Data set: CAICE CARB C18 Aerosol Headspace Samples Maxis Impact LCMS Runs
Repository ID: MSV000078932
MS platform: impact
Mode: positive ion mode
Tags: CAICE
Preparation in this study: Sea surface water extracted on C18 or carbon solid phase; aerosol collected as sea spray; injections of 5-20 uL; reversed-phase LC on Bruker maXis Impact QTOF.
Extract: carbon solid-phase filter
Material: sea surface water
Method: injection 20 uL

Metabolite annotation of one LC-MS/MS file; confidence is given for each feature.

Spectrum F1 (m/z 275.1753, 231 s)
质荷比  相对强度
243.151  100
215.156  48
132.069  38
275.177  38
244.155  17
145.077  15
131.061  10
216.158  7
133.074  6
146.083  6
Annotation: C16H23N2O2+; most likely C16H22N2O2 as [M+H]+. No structure assigned.
Chance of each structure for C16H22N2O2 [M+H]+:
- COC(=O)CCCCCCCc1nc2ccccc2[nH]1 (in silico) 22%
- none of these 78%
Annotated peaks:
- m/z 275.177 C16H23N2O2+ (precursor)
- m/z 243.151 C15H19N2O+ (loss of CH4O)
- m/z 215.156 C14H19N2+ (loss of C2H4O2)
- m/z 145.077 C9H9N2+ (loss of C7H14O2)
- m/z 131.061 C8H7N2+ (loss of C8H16O2)

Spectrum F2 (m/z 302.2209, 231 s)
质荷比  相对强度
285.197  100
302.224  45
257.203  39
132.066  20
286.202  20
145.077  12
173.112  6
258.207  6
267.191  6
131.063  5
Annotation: C18H28N3O+; most likely C18H27N3O as [M+H]+. No structure assigned.
Chance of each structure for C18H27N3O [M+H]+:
- NC(=O)CCCCCCCCCCc1nc2ccccc2[nH]1 (in silico) 21%
- none of these 79%
Annotated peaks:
- m/z 302.224 C18H28N3O+ (precursor)
- m/z 285.197 C18H25N2O+ (loss of NH3)
- m/z 257.203 C17H25N2+ (loss of CH3NO)
- m/z 145.077 C9H9N2+ (loss of C9H19NO)

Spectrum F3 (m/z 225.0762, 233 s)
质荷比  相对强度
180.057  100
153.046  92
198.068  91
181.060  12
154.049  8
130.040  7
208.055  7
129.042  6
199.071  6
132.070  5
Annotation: C12H9N4O+; most likely C12H8N4O as [M+H]+. No structure assigned.
Annotated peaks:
- m/z 198.068 C11H8N3O+ (loss of HCN)
- m/z 180.057 C11H6N3+ (loss of CH3NO)
- m/z 130.040 C7H4N3+ (loss of C5H5NO)

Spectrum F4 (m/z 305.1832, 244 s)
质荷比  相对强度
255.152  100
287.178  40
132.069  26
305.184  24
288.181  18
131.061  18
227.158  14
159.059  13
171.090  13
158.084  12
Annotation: C17H25N2O3+; most likely C17H24N2O3 as [M+H]+. No structure assigned.
Annotated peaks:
- m/z 305.184 C17H25N2O3+ (precursor)
- m/z 287.178 C17H23N2O2+ (loss of H2O)
- m/z 255.152 C16H19N2O+ (loss of CH6O2)
- m/z 171.090 C11H11N2+ (loss of C6H14O3)
- m/z 131.061 C8H7N2+ (loss of C9H18O3)

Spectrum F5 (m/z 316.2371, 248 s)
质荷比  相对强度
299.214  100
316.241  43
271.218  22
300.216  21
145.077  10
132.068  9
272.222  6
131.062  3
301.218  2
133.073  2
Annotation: C19H30N3O+; most likely C19H29N3O as [M+H]+. No structure assigned.
Chance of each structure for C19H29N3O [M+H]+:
- NC(=O)CCCCCCCCCCCc1nc2ccccc2[nH]1 (in silico) 21%
- none of these 79%
Annotated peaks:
- m/z 316.241 C19H30N3O+ (precursor)
- m/z 299.214 C19H27N2O+ (loss of NH3)
- m/z 271.218 C18H27N2+ (loss of CH3NO)
- m/z 145.077 C9H9N2+ (loss of C10H21NO)

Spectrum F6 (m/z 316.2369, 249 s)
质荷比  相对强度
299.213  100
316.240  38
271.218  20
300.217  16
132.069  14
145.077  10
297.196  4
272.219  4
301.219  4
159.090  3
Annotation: C19H30N3O+; most likely C19H29N3O as [M+H]+. No structure assigned.
Chance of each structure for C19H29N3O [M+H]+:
- NC(=O)CCCCCCCCCCCc1nc2ccccc2[nH]1 (in silico) 21%
- none of these 79%
Annotated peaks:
- m/z 316.240 C19H30N3O+ (precursor)
- m/z 299.213 C19H27N2O+ (loss of NH3)
- m/z 271.218 C18H27N2+ (loss of CH3NO)
- m/z 145.077 C9H9N2+ (loss of C10H21NO)

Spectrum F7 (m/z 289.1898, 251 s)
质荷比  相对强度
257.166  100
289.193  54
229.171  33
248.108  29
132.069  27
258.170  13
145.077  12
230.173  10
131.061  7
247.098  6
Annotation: C17H25N2O2+; most likely C17H24N2O2 as [M+H]+. No structure assigned.
Chance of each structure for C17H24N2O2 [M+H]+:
- COC(=O)CCCCCCCCc1nc2ccccc2[nH]1 (in silico) 11%
- none of these 89%
Annotated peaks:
- m/z 289.193 C17H25N2O2+ (precursor)
- m/z 257.166 C16H21N2O+ (loss of CH4O)
- m/z 229.171 C15H21N2+ (loss of C2H4O2)
- m/z 145.077 C9H9N2+ (loss of C8H16O2)
- m/z 131.061 C8H7N2+ (loss of C9H18O2)

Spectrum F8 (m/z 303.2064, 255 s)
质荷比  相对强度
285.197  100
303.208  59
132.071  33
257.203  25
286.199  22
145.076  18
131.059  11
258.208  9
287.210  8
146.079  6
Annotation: C18H27N2O2+; most likely C18H26N2O2 as [M+H]+. No structure assigned.
Chance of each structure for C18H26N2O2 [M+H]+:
- O=C(O)CCCCCCCCCCc1nc2ccccc2[nH]1 (in silico) 22%
- none of these 78%
Annotated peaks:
- m/z 303.208 C18H27N2O2+ (precursor)
- m/z 285.197 C18H25N2O+ (loss of H2O)
- m/z 257.203 C17H25N2+ (loss of CH2O2)
- m/z 145.076 C9H9N2+ (loss of C9H18O2)
- m/z 131.059 C8H7N2+ (loss of C10H20O2)

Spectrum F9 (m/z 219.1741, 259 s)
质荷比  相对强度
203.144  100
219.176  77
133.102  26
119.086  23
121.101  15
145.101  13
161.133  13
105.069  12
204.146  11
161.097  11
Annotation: The ion is C15H23O+.
Annotated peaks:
- m/z 203.144 C14H19O+ (loss of CH4)
- m/z 161.133 C12H17+ (loss of C3H6O)
- m/z 161.097 C11H13O+ (loss of C4H10)
- m/z 145.101 C11H13+ (loss of C4H10O)
- m/z 133.102 C10H13+ (loss of C5H10O)
- m/z 121.101 C9H13+ (loss of C6H10O)
- m/z 119.086 C9H11+ (loss of C6H12O)
- m/z 105.069 C8H9+ (loss of C7H14O)

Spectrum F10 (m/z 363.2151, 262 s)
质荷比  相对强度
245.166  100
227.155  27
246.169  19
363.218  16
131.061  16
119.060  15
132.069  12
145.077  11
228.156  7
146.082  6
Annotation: C22H27N4O+; most likely C22H26N4O as [M+H]+. No structure assigned.
Annotated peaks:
- m/z 363.218 C22H27N4O+ (precursor)
- m/z 245.166 C15H21N2O+ (loss of C7H6N2)
- m/z 227.155 C15H19N2+ (loss of C7H8N2O)
- m/z 145.077 C9H9N2+
- m/z 131.061 C8H7N2+
- m/z 119.060 C7H7N2+

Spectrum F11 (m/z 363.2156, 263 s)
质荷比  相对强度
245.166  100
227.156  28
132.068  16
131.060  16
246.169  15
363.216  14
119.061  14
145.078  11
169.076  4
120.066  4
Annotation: C22H27N4O+; most likely C22H26N4O as [M+H]+. No structure assigned.
Annotated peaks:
- m/z 363.216 C22H27N4O+ (precursor)
- m/z 245.166 C15H21N2O+ (loss of C7H6N2)
- m/z 227.156 C15H19N2+ (loss of C7H8N2O)
- m/z 169.076 C11H9N2+ (loss of C11H18N2O)
- m/z 145.078 C9H9N2+
- m/z 131.060 C8H7N2+
- m/z 119.061 C7H7N2+

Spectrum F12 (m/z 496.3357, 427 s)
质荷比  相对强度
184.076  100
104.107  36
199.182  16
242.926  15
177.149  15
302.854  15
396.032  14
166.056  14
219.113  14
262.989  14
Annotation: Fragments are those of a lysophosphatidylcholine. Mass fits LPC 16:0, C24H50NO7P, as [M+H]+. The spectrum gives chain length, not branching or attachment site.
Annotated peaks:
- m/z 219.113 C10H20O3P+
- m/z 184.076 C12H10NO+
- m/z 177.149 C9H21O3+
- m/z 104.107 C5H14NO+
